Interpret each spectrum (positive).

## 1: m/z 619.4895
moz=269.938 abundance=3
moz=289.943 abundance=5
moz=321.240 abundance=100 ann=C18H34NaO3+
moz=322.244 abundance=21
moz=323.246 abundance=3
moz=331.954 abundance=6
moz=351.963 abundance=5
moz=373.967 abundance=3
moz=393.969 abundance=8
moz=413.978 abundance=5
moz=415.972 abundance=10
moz=455.986 abundance=5
moz=457.988 abundance=3
moz=475.993 abundance=7
moz=477.989 abundance=16
moz=540.006 abundance=33
moz=541.008 abundance=4
moz=558.016 abundance=13
Assignment: Composition C36H68NaO6+; not identified further. It comes off at 4.7 min.

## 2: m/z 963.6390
moz=104.107 abundance=3
moz=155.009 abundance=3
moz=198.051 abundance=3
moz=216.064 abundance=6 ann=C5H15NO6P+
moz=310.311 abundance=9 ann=C20H40NO+
moz=341.305 abundance=100 ann=C21H41O3+
moz=342.309 abundance=31
moz=343.311 abundance=4
moz=421.271 abundance=14
moz=422.274 abundance=3
moz=464.312 abundance=27
moz=465.317 abundance=11
moz=482.324 abundance=80 ann=C23H49NO7P+
moz=483.325 abundance=28
moz=484.323 abundance=4
moz=487.278 abundance=5
moz=524.366 abundance=3
moz=546.350 abundance=8
Assignment: Composition C46H97N2O14P2+; not identified further. Class: Glycerophospholipids. It comes off at 4.2 min.

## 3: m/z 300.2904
moz=95.085 abundance=26 ann=C7H11+
moz=96.081 abundance=12 ann=C6H10N+
moz=109.102 abundance=14 ann=C8H13+
moz=110.100 abundance=15
moz=121.099 abundance=21
moz=136.933 abundance=11
moz=240.268 abundance=11 ann=C16H34N+
moz=252.269 abundance=46 ann=C17H34N+
moz=253.270 abundance=16
moz=254.284 abundance=100 ann=C17H36N+
moz=255.287 abundance=23
moz=264.270 abundance=69 ann=C18H34N+
moz=265.276 abundance=14
moz=266.287 abundance=14
moz=282.279 abundance=74 ann=C18H36NO+
moz=283.283 abundance=19
moz=284.295 abundance=28
moz=285.298 abundance=11
Assignment: Composition C18H38NO2+; not identified further. It comes off at 3.6 min.

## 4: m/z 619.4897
moz=269.938 abundance=3
moz=311.949 abundance=3
moz=321.240 abundance=100 ann=C18H34NaO3+
moz=322.243 abundance=22
moz=323.244 abundance=6
moz=331.956 abundance=6
moz=351.957 abundance=4
moz=393.968 abundance=9
moz=413.976 abundance=8
moz=415.972 abundance=9
moz=455.989 abundance=7
moz=457.984 abundance=4
moz=475.994 abundance=8
moz=477.989 abundance=16
moz=540.005 abundance=38
moz=541.008 abundance=4
moz=558.016 abundance=14
Assignment: Composition C36H68NaO6+; not identified further. It comes off at 4.7 min.

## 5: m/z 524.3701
moz=86.099 abundance=5
moz=104.107 abundance=27 ann=C5H14NO+
moz=125.000 abundance=11 ann=C2H6O4P+
moz=138.023 abundance=6
moz=155.009 abundance=4
moz=184.074 abundance=100 ann=C5H15NO4P+
moz=185.048 abundance=3
moz=185.075 abundance=6
moz=186.075 abundance=4
moz=258.108 abundance=3
moz=341.302 abundance=4
moz=524.368 abundance=8 ann=precursor
Assignment: Level 3: LPC 18:0 | C26H54NO7P | [M+H]+. It comes off at 5.2 min.

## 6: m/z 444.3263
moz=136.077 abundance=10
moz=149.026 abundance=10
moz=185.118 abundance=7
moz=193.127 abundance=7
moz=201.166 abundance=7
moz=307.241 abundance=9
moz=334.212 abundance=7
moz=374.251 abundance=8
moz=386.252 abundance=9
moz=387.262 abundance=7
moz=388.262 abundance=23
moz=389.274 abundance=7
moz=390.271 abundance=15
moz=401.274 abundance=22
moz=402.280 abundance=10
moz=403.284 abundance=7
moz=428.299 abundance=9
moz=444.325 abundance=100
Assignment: No confident match or formula. It comes off at 7.7 min.

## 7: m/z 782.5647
moz=86.096 abundance=7 ann=C5H12N+
moz=117.091 abundance=4 ann=C6H13O2+
moz=146.983 abundance=100 ann=C2H5NaO4P+
moz=147.986 abundance=6
moz=164.992 abundance=12 ann=C2H7NaO5P+
moz=184.074 abundance=78
moz=247.247 abundance=4
moz=265.254 abundance=7 ann=C18H33O+
moz=467.247 abundance=6
moz=577.518 abundance=26
moz=578.524 abundance=11
moz=599.499 abundance=43
moz=600.501 abundance=17
moz=601.505 abundance=4
moz=723.492 abundance=35 ann=C39H73NaO8P+
moz=724.495 abundance=16
moz=725.494 abundance=5
moz=782.564 abundance=34 ann=precursor
Assignment: Likely formula C42H82NO8P ([M+Na]+, ion C42H82NNaO8P+). Class: Glycerophospholipids. It comes off at 7.2 min.

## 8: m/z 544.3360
moz=81.068 abundance=5
moz=86.095 abundance=7
moz=98.099 abundance=4
moz=104.106 abundance=23 ann=C5H14NO+
moz=105.111 abundance=6
moz=124.999 abundance=7
moz=135.116 abundance=4
moz=146.983 abundance=43 ann=C2H5NaO4P+
moz=153.135 abundance=5
moz=176.995 abundance=5
moz=184.074 abundance=29
moz=221.019 abundance=4 ann=C5H11NaO6P+
moz=339.287 abundance=34 ann=C19H40NaO3+
moz=340.286 abundance=5 ann=C20H38NO3+
moz=485.264 abundance=100 ann=C23H43NaO7P+
moz=486.264 abundance=21
moz=487.203 abundance=4
moz=544.334 abundance=12 ann=precursor
Assignment: Composition C26H52NNaO7P+; not identified further. Class: Glycerophospholipids. It comes off at 3.7 min.

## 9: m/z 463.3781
moz=137.098 abundance=6
moz=149.096 abundance=13 ann=C10H13O+
moz=150.099 abundance=6
moz=163.112 abundance=9 ann=C11H15O+
moz=165.092 abundance=100 ann=C10H13O2+
moz=166.096 abundance=13
moz=175.115 abundance=7
moz=177.092 abundance=14 ann=C11H13O2+
moz=179.109 abundance=6
moz=187.113 abundance=10 ann=C13H15O+
moz=191.108 abundance=13 ann=C12H15O2+
moz=203.108 abundance=18
moz=203.143 abundance=8 ann=C14H19O+
moz=204.112 abundance=6
moz=205.124 abundance=25
moz=219.139 abundance=11
moz=231.138 abundance=8 ann=C15H19O2+
moz=427.355 abundance=10
Assignment: Likely formula C29H50O4 ([M+H]+, ion C29H51O4+). Class: Prenol lipids. It comes off at 5.9 min.
Structure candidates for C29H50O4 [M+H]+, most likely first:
- Cc1c(C)c2c(c(C)c1O)CCC(C)(CCCC(C)CCCC(C)(O)CCCC(C)(C)O)O2: 0.22
- Cc1c(C)c2c(c(C)c1O)CCC(C)(CCCC(C)CC(O)CC(C)CCCC(C)(C)O)O2: 0.05
- CC1=C(C)C(=O)C(CCC(C)(O)CCCC(C)CCCC(C)CCCC(C)CO)=C(C)C1=O: 0.04
- something else: 0.69

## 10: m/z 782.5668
moz=86.096 abundance=5
moz=97.102 abundance=3
moz=146.983 abundance=100 ann=C2H5NaO4P+
moz=147.987 abundance=4
moz=164.993 abundance=14 ann=C2H7NaO5P+
moz=184.074 abundance=39
moz=467.251 abundance=6
moz=577.519 abundance=26
moz=578.521 abundance=14
moz=597.490 abundance=4
moz=599.500 abundance=49 ann=C37H68NaO4+
moz=600.505 abundance=19
moz=601.504 abundance=5
moz=723.491 abundance=44
moz=724.495 abundance=18
moz=725.500 abundance=6
moz=780.548 abundance=3
moz=782.565 abundance=46 ann=precursor
Assignment: Likely formula C42H82NO8P ([M+Na]+, ion C42H82NNaO8P+). Class: Glycerophospholipids. It comes off at 5.1 min.

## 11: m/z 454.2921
moz=81.072 abundance=6
moz=85.105 abundance=5
moz=109.104 abundance=8
moz=123.120 abundance=7
moz=147.113 abundance=6
moz=149.097 abundance=9 ann=C10H13O+
moz=149.129 abundance=8
moz=155.011 abundance=9 ann=C3H8O5P+
moz=161.132 abundance=7
moz=201.120 abundance=6
moz=240.236 abundance=5
moz=257.249 abundance=9 ann=C16H33O2+
moz=282.281 abundance=26 ann=C18H36NO+
moz=283.278 abundance=8
moz=313.211 abundance=6
moz=313.273 abundance=100 ann=C19H37O3+
moz=314.275 abundance=19
moz=383.312 abundance=5
Assignment: LPE 16:0, C21H44NO7P, [M+H]+; lysophosphatidylethanolamine by its class-specific fragments. Branching and the place of the chain on the backbone are not determined. It comes off at 3.5 min.

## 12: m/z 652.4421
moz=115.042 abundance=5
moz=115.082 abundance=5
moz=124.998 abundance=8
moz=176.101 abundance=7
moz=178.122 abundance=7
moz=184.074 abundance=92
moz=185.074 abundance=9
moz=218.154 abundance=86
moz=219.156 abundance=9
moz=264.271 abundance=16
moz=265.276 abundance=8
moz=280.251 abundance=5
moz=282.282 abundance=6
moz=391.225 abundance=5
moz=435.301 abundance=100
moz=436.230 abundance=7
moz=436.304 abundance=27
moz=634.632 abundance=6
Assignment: No annotation. It comes off at 7.0 min.

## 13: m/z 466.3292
moz=142.028 abundance=4
moz=155.011 abundance=8 ann=C3H8O5P+
moz=294.316 abundance=100 ann=C20H40N+
moz=295.318 abundance=19
moz=312.326 abundance=23 ann=C20H42NO+
moz=313.328 abundance=5
moz=392.293 abundance=3 ann=C20H43NO4P+
moz=448.315 abundance=4
moz=466.325 abundance=9 ann=precursor
Assignment: LPE O-18:1, C23H48NO6P, [M+H]+ (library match). Compound class: ether lysophosphatidylethanolamine. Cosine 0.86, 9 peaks. It comes off at 4.5 min.

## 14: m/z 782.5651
moz=146.983 abundance=100 ann=C2H5NaO4P+
moz=164.992 abundance=15 ann=C2H7NaO5P+
moz=184.075 abundance=96
moz=265.244 abundance=11
moz=355.242 abundance=9
moz=415.223 abundance=17
moz=431.282 abundance=10
moz=467.256 abundance=18 ann=C23H41NaO6P+
moz=577.463 abundance=13
moz=577.517 abundance=22 ann=C35H70NaO4+
moz=578.520 abundance=10
moz=579.526 abundance=10
moz=598.492 abundance=9 ann=C33H70NNaO4P+
moz=599.500 abundance=50 ann=C37H68NaO4+
moz=600.439 abundance=9
moz=600.501 abundance=16
moz=723.492 abundance=36 ann=C39H73NaO8P+
moz=782.562 abundance=47 ann=precursor
Assignment: Composition C42H82NNaO8P+; not identified further. Class: Glycerophospholipids. It comes off at 7.7 min.

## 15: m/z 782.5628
moz=86.097 abundance=4
moz=146.982 abundance=64 ann=C2H5NaO4P+
moz=164.993 abundance=6 ann=C2H7NaO5P+
moz=184.074 abundance=100
moz=239.236 abundance=4
moz=577.517 abundance=17 ann=C35H70NaO4+
moz=578.521 abundance=8
moz=599.497 abundance=28
moz=600.501 abundance=9
moz=723.488 abundance=21
moz=724.495 abundance=12
moz=725.496 abundance=4
moz=782.562 abundance=25 ann=precursor
Assignment: Composition C42H82NNaO8P+; not identified further. Class: Glycerophospholipids. It comes off at 8.0 min.

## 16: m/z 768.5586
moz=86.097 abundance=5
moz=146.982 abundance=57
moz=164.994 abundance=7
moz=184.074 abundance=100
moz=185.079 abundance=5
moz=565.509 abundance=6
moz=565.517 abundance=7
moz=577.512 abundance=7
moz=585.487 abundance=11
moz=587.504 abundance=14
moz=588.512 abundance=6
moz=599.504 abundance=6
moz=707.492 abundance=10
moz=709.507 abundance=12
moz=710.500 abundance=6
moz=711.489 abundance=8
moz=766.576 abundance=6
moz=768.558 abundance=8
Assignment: Unknown. It comes off at 6.3 min.

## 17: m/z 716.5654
moz=184.072 abundance=6
moz=252.269 abundance=42 ann=C17H34N+
moz=264.269 abundance=100 ann=C18H34N+
moz=265.274 abundance=19
moz=266.283 abundance=6
moz=272.256 abundance=8
moz=282.281 abundance=23 ann=C18H36NO+
moz=300.293 abundance=6
moz=318.294 abundance=9
moz=506.493 abundance=11 ann=C33H64NO2+
moz=507.495 abundance=6 ann=C37H63+
moz=518.490 abundance=17
moz=519.501 abundance=10
moz=520.514 abundance=9
moz=521.512 abundance=7
moz=536.497 abundance=10 ann=C38H64O+•
moz=538.516 abundance=13
moz=539.503 abundance=6 ann=C34H67O4+
Assignment: Likely formula C40H77NO9 ([M+H]+, ion C40H78NO9+). Class: Sphingolipids. It comes off at 7.3 min.

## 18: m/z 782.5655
moz=86.100 abundance=5
moz=146.983 abundance=65 ann=C2H5NaO4P+
moz=164.994 abundance=5 ann=C2H7NaO5P+
moz=184.074 abundance=100
moz=185.075 abundance=5
moz=219.170 abundance=4
moz=239.230 abundance=5
moz=341.300 abundance=12
moz=342.309 abundance=4
moz=482.322 abundance=6
moz=577.518 abundance=19
moz=578.518 abundance=8
moz=599.501 abundance=23 ann=C37H68NaO4+
moz=600.505 abundance=12
moz=721.276 abundance=4
moz=723.496 abundance=31 ann=C39H73NaO8P+
moz=724.481 abundance=7
moz=782.562 abundance=28 ann=precursor
Assignment: Composition C42H82NNaO8P+; not identified further. Class: Glycerophospholipids. It comes off at 4.6 min.

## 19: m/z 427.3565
moz=85.028 abundance=21 ann=C4H5O2+
moz=97.100 abundance=8 ann=C7H13+
moz=111.117 abundance=8 ann=C8H15+
moz=137.096 abundance=12 ann=C9H13O+
moz=144.100 abundance=11
moz=149.096 abundance=19 ann=C10H13O+
moz=159.117 abundance=13 ann=C12H15+
moz=165.092 abundance=100 ann=C10H13O2+
moz=166.096 abundance=9
moz=175.112 abundance=8 ann=C12H15O+
moz=177.090 abundance=27 ann=C11H13O2+
moz=187.111 abundance=9 ann=C13H15O+
moz=189.093 abundance=15
moz=191.108 abundance=18 ann=C12H15O2+
moz=193.124 abundance=9
moz=203.108 abundance=14
moz=205.125 abundance=21
moz=219.141 abundance=9
Assignment: Composition C29H47O2+; not identified further. Class: Prenol lipids. It comes off at 5.9 min.
Structure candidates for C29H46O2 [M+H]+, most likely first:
- Cc1c(C)c2c(c(C)c1O)CCC(C)(CCCC(C)CC=CC(C)C=CCC(C)C)O2: 0.11
- CC(C)=CCCC(C)=CCCC(C)CCCC1(C)CCc2c(C)c(O)c(C)c(C)c2O1: 0.09
- CC(C)=CCCC(C)CCCC(C)=CCCC1(C)CCc2c(C)c(O)c(C)c(C)c2O1 (in silico): 0.03
- something else: 0.77

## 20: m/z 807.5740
moz=126.025 abundance=3
moz=282.281 abundance=5
moz=312.251 abundance=3
moz=357.280 abundance=4
moz=413.268 abundance=21
moz=414.269 abundance=4
moz=415.282 abundance=100 ann=C24H40NaO4+
moz=416.284 abundance=36
moz=417.291 abundance=5
moz=433.224 abundance=4
moz=433.291 abundance=38 ann=C33H37+
moz=434.293 abundance=8
Assignment: Composition C48H80NaO8+; not identified further. Class: Steroids and steroid derivatives. It comes off at 3.4 min.

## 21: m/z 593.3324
moz=180.103 abundance=49 ann=C10H14NO2+
moz=181.105 abundance=5
moz=273.165 abundance=3
moz=301.155 abundance=100 ann=C17H21N2O3+
moz=302.159 abundance=16
moz=303.163 abundance=4
Assignment: Composition C33H45N4O6+; not identified further. Class: Tetrapyrroles and derivatives. It comes off at 4.1 min.

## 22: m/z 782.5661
moz=86.095 abundance=5
moz=111.118 abundance=4
moz=146.982 abundance=100 ann=C2H5NaO4P+
moz=164.993 abundance=9 ann=C2H7NaO5P+
moz=184.074 abundance=75
moz=266.255 abundance=4
moz=467.260 abundance=6
moz=504.337 abundance=3
moz=526.322 abundance=4
moz=577.517 abundance=26 ann=C35H70NaO4+
moz=578.520 abundance=15
moz=599.500 abundance=46 ann=C37H68NaO4+
moz=600.505 abundance=23
moz=601.518 abundance=4
moz=723.492 abundance=36 ann=C39H73NaO8P+
moz=724.494 abundance=25 ann=C38H72NNaO8P+
moz=725.496 abundance=5
moz=782.566 abundance=51 ann=precursor
Assignment: Likely formula C42H82NO8P ([M+Na]+, ion C42H82NNaO8P+). Class: Glycerophospholipids. It comes off at 7.2 min.

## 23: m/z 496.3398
moz=86.096 abundance=6 ann=C5H12N+
moz=91.055 abundance=5 ann=C7H7+
moz=98.983 abundance=8
moz=104.107 abundance=11 ann=C5H14NO+
moz=125.000 abundance=17 ann=C2H6O4P+
moz=126.005 abundance=3
moz=155.011 abundance=12 ann=C3H8O5P+
moz=165.091 abundance=18 ann=C10H13O2+
moz=166.087 abundance=4 ann=C9H12NO2+
moz=175.133 abundance=3
moz=184.075 abundance=100 ann=C5H15NO4P+
moz=185.078 abundance=6
moz=313.268 abundance=4
moz=324.330 abundance=3
moz=355.321 abundance=19 ann=C22H43O3+
moz=356.326 abundance=9
moz=478.337 abundance=5
moz=496.338 abundance=8 ann=precursor
Assignment: Composition C24H51NO7P+; not identified further. Class: Glycerophospholipids. It comes off at 4.6 min.

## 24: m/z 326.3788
moz=184.207 abundance=5 ann=C12H26N+
moz=186.222 abundance=39 ann=C12H28N+
moz=187.225 abundance=4
moz=326.378 abundance=100 ann=precursor
Assignment: Didecyl-dimethylammonium, CCCCCCCCCC[N+](C)(C)CCCCCCCCCC or a close isomer (C22H48N, [M]+). Class: Organonitrogen compounds. It comes off at 5.3 min.
Structure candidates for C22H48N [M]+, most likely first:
- Didecyl-dimethylammonium, CCCCCCCCCC[N+](C)(C)CCCCCCCCCC: 0.48
- something else: 0.52

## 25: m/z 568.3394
moz=104.107 abundance=16 ann=C5H14NO+
moz=125.000 abundance=10 ann=C2H6O4P+
moz=184.074 abundance=100 ann=C5H15NO4P+
moz=185.077 abundance=11
moz=568.337 abundance=5 ann=precursor
Assignment: [M+H]+ of LPC 22:6, C30H50NO7P (rule-based lipid annotation). It comes off at 3.4 min.

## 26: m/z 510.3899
moz=86.097 abundance=8 ann=C5H12N+
moz=96.084 abundance=4
moz=104.107 abundance=84 ann=C5H14NO+
moz=105.097 abundance=6
moz=125.000 abundance=49 ann=C2H6O4P+
moz=143.009 abundance=10
moz=175.057 abundance=6
moz=181.027 abundance=12
moz=184.074 abundance=100 ann=C5H15NO4P+
moz=185.075 abundance=11
moz=187.144 abundance=5
moz=240.100 abundance=5
moz=338.342 abundance=4
moz=341.306 abundance=6
moz=468.421 abundance=11
moz=508.333 abundance=6
moz=508.376 abundance=16
moz=510.392 abundance=25 ann=precursor
Assignment: [M+H]+ of C26H56NO6P. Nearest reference: LPC O-18:0; the fit is partial. Compound class: ether lysophosphatidylcholine. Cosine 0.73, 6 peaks. It comes off at 4.5 min.

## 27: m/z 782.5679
moz=79.058 abundance=10
moz=87.047 abundance=9
moz=146.982 abundance=89 ann=C2H5NaO4P+
moz=158.959 abundance=9
moz=164.995 abundance=10
moz=184.073 abundance=100
moz=218.157 abundance=9
moz=265.246 abundance=16
moz=467.260 abundance=9
moz=577.516 abundance=30 ann=C35H70NaO4+
moz=578.521 abundance=12
moz=599.429 abundance=12
moz=599.501 abundance=44 ann=C37H68NaO4+
moz=600.506 abundance=19
moz=622.422 abundance=9 ann=C33H62NNaO6P+
moz=723.493 abundance=44 ann=C39H73NaO8P+
moz=724.501 abundance=21
moz=782.565 abundance=36 ann=precursor
Assignment: Composition C42H82NNaO8P+; not identified further. Class: Glycerophospholipids. It comes off at 7.7 min.

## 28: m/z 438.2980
moz=84.083 abundance=5
moz=97.101 abundance=4 ann=C7H13+
moz=98.981 abundance=3
moz=136.016 abundance=4
moz=155.014 abundance=5
moz=173.021 abundance=5
moz=184.078 abundance=4
moz=198.053 abundance=3
moz=266.284 abundance=100 ann=C18H36N+
moz=267.288 abundance=18
moz=268.289 abundance=3
moz=284.295 abundance=28 ann=C18H38NO+
moz=285.297 abundance=5
moz=364.261 abundance=8 ann=C18H39NO4P+
moz=420.292 abundance=7
moz=438.296 abundance=9 ann=precursor
Assignment: Tentative: LPE O-16:1 (C21H44NO6P, [M+H]+). Belongs to ether lysophosphatidylethanolamine. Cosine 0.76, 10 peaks. It comes off at 3.7 min.

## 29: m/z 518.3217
moz=86.094 abundance=5
moz=95.084 abundance=4
moz=104.107 abundance=39 ann=C5H14NO+
moz=109.103 abundance=3
moz=124.999 abundance=6
moz=146.983 abundance=38 ann=C2H5NaO4P+
moz=164.993 abundance=4
moz=184.074 abundance=100
moz=185.077 abundance=4
moz=239.238 abundance=3
moz=257.248 abundance=6 ann=C16H33O2+
moz=313.274 abundance=50 ann=C19H37O3+
moz=314.275 abundance=9
moz=337.274 abundance=4
moz=459.247 abundance=70
moz=460.252 abundance=15
moz=461.254 abundance=5
moz=518.319 abundance=12 ann=precursor
Assignment: Composition C24H50NNaO7P+; not identified further. Class: Glycerophospholipids. It comes off at 3.5 min.

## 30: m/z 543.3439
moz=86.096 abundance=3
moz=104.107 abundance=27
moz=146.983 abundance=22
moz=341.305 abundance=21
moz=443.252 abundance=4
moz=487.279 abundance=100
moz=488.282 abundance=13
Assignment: Unassigned. It comes off at 4.3 min.

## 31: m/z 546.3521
moz=104.107 abundance=28 ann=C5H14NO+
moz=146.983 abundance=40 ann=C2H5NaO4P+
moz=164.992 abundance=4
moz=341.305 abundance=30 ann=C21H41O3+
moz=342.310 abundance=7
moz=487.279 abundance=100 ann=C23H45NaO7P+
moz=488.282 abundance=25
moz=489.285 abundance=5
moz=546.352 abundance=14 ann=precursor
Assignment: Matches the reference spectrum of LPC 18:0: C26H54NO7P, ion [M+Na]+. Branching and the place of the chain on the backbone are not determined. Compound class: lysophosphatidylcholine. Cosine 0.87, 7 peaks. It comes off at 4.2 min.

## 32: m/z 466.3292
moz=98.985 abundance=10 ann=H4O4P+
moz=149.095 abundance=6
moz=155.012 abundance=7
moz=294.316 abundance=100 ann=C20H40N+
moz=295.319 abundance=17
moz=312.326 abundance=24 ann=C20H42NO+
moz=313.328 abundance=3
moz=392.290 abundance=5
moz=448.317 abundance=4
moz=466.328 abundance=7 ann=precursor
Assignment: Likely formula C23H48NO6P ([M+H]+, ion C23H49NO6P+). Class: Glycerophospholipids. It comes off at 4.4 min.
Structure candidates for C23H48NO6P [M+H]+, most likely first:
- CCCCCCCCC=CCCCCCCCCNCCOP(=O)(O)OCC(O)CO (in silico): 0.09
- something else: 0.91

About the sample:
Sample origin: Mus musculus
Instrument: impact
Material: feces
Genotype: ApoE knockout
Dataset: ApoE-Knockout Mice Hypoxia Antibiotics
Tags: Fecal, Mouse, Hypoxia
